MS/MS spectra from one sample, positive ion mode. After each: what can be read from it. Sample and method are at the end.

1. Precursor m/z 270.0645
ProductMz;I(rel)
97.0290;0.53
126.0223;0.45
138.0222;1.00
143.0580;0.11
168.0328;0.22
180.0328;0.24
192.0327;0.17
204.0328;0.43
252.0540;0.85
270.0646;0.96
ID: The ion is C8H16NO7S+. Likely class: Organic sulfonic acids and derivatives. Retention 37 s.

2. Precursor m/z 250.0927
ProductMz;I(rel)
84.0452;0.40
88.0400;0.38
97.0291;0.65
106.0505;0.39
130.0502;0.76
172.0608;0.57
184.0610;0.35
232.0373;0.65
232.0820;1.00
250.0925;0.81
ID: The ion is C9H16NO7+. Retention 37 s.
Chance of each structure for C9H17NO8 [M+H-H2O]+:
  N-(1-Deoxy-1-fructosyl)serine, O=C(O)C(CO)NCC1(O)OC(CO)C(O)C1O: 0.06
  O=C(O)C(CO)NCC(=O)C(O)C(O)C(O)CO: 0.05
  O=C(O)C(CO)NCC1(O)OCC(O)C(O)C1O: 0.05
  O=CC(NC(CO)C(=O)O)C(O)C(O)C(O)CO (in silico): 0.03
  none of these: 0.81

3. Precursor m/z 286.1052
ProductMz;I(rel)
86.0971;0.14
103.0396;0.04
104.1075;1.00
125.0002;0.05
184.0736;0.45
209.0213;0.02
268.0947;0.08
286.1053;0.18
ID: The ion is C9H21NO7P+. Likely class: Glycerophospholipids. Retention 38 s.
Chance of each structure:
  alpha-lysophosphatidylcholine, C[N+](C)(C)CCOP(=O)(O)OCC(CO)OC=O as [M+H]+: 0.23
  C[N+](C)(C)CCOP(=O)([O-])OCC(O)COC=O as [M+H]+ (in silico): 0.14
  none of these: 0.63

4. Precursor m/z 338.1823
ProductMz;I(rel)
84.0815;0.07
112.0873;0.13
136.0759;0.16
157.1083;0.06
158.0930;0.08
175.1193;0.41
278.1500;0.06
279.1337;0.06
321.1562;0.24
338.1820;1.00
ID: Likely formula C15H23N5O4 ([M+H]+, ion C15H24N5O4+). Likely class: Carboxylic acids and derivatives. Retention 47 s.
Chance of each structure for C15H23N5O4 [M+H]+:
  Arginyltyrosine, N=C(N)NCCCC(N)C(=O)NC(Cc1ccc(O)cc1)C(=O)O: 0.44
  Kyotorphin, N=C(N)NCCCC(NC(=O)C(N)Cc1ccc(O)cc1)C(=O)O: 0.25
  none of these: 0.31

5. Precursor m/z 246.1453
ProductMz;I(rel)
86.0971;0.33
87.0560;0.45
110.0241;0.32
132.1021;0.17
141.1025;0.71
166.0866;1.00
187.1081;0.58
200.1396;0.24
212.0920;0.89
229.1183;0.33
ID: Likely formula C10H19N3O4 ([M+H]+, ion C10H20N3O4+). Likely class: Carboxylic acids and derivatives. Retention 58 s.
Chance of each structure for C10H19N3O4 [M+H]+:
  Asparaginyl-Isoleucine, CCC(C)C(NC(=O)C(N)CC(N)=O)C(=O)O: 0.18
  Asn-Leu, CC(C)CC(NC(=O)C(N)CC(N)=O)C(=O)O: 0.04
  none of these: 0.78

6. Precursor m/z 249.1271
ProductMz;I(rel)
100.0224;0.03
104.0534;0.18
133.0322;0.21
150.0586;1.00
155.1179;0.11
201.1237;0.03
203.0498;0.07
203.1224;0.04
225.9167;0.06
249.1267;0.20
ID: Likely formula C10H20N2O3S ([M+H]+, ion C10H21N2O3S+). Likely class: Carboxylic acids and derivatives. Retention 58 s.
Chance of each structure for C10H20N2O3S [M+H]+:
  CSCCC(NC(=O)C(N)C(C)C)C(=O)O: 0.10
  none of these: 0.90

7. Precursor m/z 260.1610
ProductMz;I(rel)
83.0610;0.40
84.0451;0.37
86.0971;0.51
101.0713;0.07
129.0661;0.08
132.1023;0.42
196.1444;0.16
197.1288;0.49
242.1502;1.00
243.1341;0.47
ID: Likely formula C11H21N3O4 ([M+H]+, ion C11H22N3O4+). Likely class: Carboxylic acids and derivatives. Retention 59 s.
Chance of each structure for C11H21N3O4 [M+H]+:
  Gln-Ile, CCC(C)C(NC(=O)C(N)CCC(N)=O)C(=O)O: 0.10
  Gln-Leu, CC(C)CC(NC(=O)C(N)CCC(N)=O)C(=O)O: 0.06
  none of these: 0.84

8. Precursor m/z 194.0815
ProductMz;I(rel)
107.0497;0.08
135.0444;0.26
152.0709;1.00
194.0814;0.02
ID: The ion is C10H12NO3+. Retention 61 s.

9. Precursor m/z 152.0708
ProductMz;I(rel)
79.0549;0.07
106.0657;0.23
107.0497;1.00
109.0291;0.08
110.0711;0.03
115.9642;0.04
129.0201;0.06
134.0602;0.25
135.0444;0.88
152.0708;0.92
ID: The ion is C8H10NO2+. Likely class: Phenols. Retention 62 s.

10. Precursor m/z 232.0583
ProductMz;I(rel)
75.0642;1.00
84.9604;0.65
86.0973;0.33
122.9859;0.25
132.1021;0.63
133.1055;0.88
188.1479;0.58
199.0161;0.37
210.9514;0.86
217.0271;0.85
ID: Not annotated. Retention 63 s.

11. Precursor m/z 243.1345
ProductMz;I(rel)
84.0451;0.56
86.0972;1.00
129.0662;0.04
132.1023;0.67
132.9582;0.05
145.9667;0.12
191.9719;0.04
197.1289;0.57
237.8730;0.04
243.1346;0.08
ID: The ion is C11H19N2O4+. Likely class: Carboxylic acids and derivatives. Retention 65 s.

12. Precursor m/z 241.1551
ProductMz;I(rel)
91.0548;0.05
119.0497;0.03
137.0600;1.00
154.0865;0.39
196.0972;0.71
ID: Likely formula C12H17NO3 ([M+NH4]+, ion C12H21N2O3+). Likely class: Phenols. Retention 151 s.
Chance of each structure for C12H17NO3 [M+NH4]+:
  N-[2-(3,4-dihydroxyphenyl)ethyl]butanamide, CCCC(=O)NCCc1ccc(O)c(O)c1 (in silico): 0.21
  none of these: 0.79

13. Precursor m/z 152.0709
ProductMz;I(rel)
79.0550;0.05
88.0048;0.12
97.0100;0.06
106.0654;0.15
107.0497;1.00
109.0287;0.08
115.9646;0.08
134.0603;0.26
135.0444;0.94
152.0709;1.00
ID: The ion is C8H10NO2+. Retention 152 s.

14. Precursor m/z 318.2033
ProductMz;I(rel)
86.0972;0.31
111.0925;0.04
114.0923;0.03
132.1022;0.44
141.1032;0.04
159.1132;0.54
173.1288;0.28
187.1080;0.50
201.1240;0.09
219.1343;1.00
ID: Likely formula C14H27N3O5 ([M+H]+, ion C14H28N3O5+). Likely class: Polypeptides. Retention 161 s.

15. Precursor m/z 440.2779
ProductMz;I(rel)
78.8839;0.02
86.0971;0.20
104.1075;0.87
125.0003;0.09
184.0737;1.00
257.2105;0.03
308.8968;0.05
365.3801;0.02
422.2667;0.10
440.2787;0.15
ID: lysophosphatidylcholine; LPC 12:0; C20H42NO7P; [M+H]+. Retention 282 s.

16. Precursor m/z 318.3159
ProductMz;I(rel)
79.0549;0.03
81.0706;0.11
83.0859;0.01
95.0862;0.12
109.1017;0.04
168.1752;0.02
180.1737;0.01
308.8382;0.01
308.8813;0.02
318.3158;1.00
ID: The ion is C22H40N+. Retention 296 s.

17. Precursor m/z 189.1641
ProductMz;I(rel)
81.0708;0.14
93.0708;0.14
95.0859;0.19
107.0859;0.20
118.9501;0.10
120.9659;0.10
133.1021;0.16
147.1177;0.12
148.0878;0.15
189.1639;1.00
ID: The ion is C14H21+. Retention 300 s.

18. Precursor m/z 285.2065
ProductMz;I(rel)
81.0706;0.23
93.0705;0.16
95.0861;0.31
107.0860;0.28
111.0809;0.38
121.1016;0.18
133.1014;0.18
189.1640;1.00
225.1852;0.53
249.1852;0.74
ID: The ion is C16H29O4+. Retention 301 s.

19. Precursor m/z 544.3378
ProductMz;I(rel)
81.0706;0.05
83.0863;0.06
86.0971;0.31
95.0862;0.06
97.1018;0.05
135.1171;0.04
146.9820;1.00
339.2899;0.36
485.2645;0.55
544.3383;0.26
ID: The ion is C26H52NNaO7P+. Likely class: Glycerophospholipids. Retention 350 s.

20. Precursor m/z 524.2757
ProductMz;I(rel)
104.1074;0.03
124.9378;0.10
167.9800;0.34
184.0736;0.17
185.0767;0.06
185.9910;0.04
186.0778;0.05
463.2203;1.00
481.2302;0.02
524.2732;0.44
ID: No annotation. Retention 355 s.

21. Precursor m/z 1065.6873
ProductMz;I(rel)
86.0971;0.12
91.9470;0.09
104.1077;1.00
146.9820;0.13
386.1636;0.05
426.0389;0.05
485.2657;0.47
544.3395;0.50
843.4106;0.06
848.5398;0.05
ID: The ion is C52H104N2NaO14P2+. Likely class: Glycerophospholipids. Retention 358 s.

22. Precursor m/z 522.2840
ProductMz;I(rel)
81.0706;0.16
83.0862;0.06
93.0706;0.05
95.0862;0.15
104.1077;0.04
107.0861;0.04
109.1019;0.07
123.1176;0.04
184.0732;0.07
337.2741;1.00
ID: The ion is C24H45NO9P+. Likely class: Glycerophospholipids. Retention 406 s.

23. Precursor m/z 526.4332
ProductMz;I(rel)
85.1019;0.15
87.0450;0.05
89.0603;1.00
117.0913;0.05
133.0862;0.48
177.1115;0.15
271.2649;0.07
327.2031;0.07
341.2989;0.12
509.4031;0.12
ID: Likely formula C27H56O8 ([M+NH4]+, ion C27H60NO8+). Likely class: Organooxygen compounds. Retention 468 s.
Chance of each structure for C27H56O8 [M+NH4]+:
  CCCCCCCCCCCCCOCCOCCOCCOCCOCCOCCOCCO: 0.19
  CCCCCCCCCCCC(C)OCCOCCOCCOCCOCCOCCOCCO (in silico): 0.10
  none of these: 0.71

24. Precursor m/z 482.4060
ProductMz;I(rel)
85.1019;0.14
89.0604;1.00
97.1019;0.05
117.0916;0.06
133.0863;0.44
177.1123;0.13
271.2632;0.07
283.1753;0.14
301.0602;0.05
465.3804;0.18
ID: Likely formula C25H52O7 ([M+NH4]+, ion C25H56NO7+). Likely class: Organooxygen compounds. Retention 471 s.
Chance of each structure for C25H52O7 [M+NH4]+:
  CCCCCCCCCCCCCOCCOCCOCCOCCOCCOCCO: 0.30
  CC(C)CCCCCCCCCCOCCOCCOCCOCCOCCOCCO: 0.09
  none of these: 0.61

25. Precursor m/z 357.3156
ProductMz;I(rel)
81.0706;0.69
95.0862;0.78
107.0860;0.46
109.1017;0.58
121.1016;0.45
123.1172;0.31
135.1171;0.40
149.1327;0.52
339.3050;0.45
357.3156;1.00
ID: The ion is C25H41O+. Retention 475 s.

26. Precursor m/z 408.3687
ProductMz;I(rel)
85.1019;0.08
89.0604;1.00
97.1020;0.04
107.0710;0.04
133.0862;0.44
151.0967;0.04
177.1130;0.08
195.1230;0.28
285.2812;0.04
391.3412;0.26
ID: Likely formula C22H46O5 ([M+NH4]+, ion C22H50NO5+). Likely class: Organooxygen compounds. Retention 517 s.
Chance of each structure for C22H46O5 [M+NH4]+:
  2-[2-[2-(2-tetradecoxyethoxy)ethoxy]ethoxy]ethanol, CCCCCCCCCCCCCCOCCOCCOCCOCCO: 0.56
  none of these: 0.44

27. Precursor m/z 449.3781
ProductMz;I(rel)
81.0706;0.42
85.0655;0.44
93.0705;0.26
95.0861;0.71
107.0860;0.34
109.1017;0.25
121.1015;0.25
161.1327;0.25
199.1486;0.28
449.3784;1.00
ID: The ion is C32H49O+. This ion alone may not settle the call. Retention 517 s.

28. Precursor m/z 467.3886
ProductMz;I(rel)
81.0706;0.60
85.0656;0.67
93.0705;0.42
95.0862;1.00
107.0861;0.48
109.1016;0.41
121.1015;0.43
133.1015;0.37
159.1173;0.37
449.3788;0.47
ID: The ion is C32H51O2+. Likely class: Prenol lipids. Retention 517 s.

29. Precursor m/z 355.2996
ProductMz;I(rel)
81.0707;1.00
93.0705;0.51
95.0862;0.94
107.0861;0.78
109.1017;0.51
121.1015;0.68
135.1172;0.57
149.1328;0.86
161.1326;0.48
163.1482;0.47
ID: The ion is C25H39O+. Retention 518 s.

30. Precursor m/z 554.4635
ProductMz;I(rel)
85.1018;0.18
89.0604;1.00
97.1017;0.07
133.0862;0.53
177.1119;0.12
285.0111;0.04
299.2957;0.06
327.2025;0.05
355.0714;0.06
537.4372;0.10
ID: Likely formula C29H60O8 ([M+NH4]+, ion C29H64NO8+). Likely class: Organooxygen compounds. Retention 546 s.
Chance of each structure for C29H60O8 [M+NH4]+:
  CCCCCCCCCCCCCCCOCCOCCOCCOCCOCCOCCOCCO: 0.48
  none of these: 0.52

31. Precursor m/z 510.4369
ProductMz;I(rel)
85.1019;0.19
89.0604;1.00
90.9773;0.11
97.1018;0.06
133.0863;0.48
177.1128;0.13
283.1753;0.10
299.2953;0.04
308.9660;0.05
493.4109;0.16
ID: Likely formula C27H56O7 ([M+NH4]+, ion C27H60NO7+). Likely class: Organooxygen compounds. Retention 550 s.
Chance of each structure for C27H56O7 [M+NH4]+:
  CCCCCCCCCCCCCCCOCCOCCOCCOCCOCCOCCO: 0.50
  none of these: 0.50

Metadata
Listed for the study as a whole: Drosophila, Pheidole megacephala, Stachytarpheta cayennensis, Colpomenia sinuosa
MS platform: Q Exactive
Extract: methanol-water (4:1)
Latitude and longitude as deposited: 21.62 N, 158.01 W
Method: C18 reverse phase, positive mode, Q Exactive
Material: insect
Project: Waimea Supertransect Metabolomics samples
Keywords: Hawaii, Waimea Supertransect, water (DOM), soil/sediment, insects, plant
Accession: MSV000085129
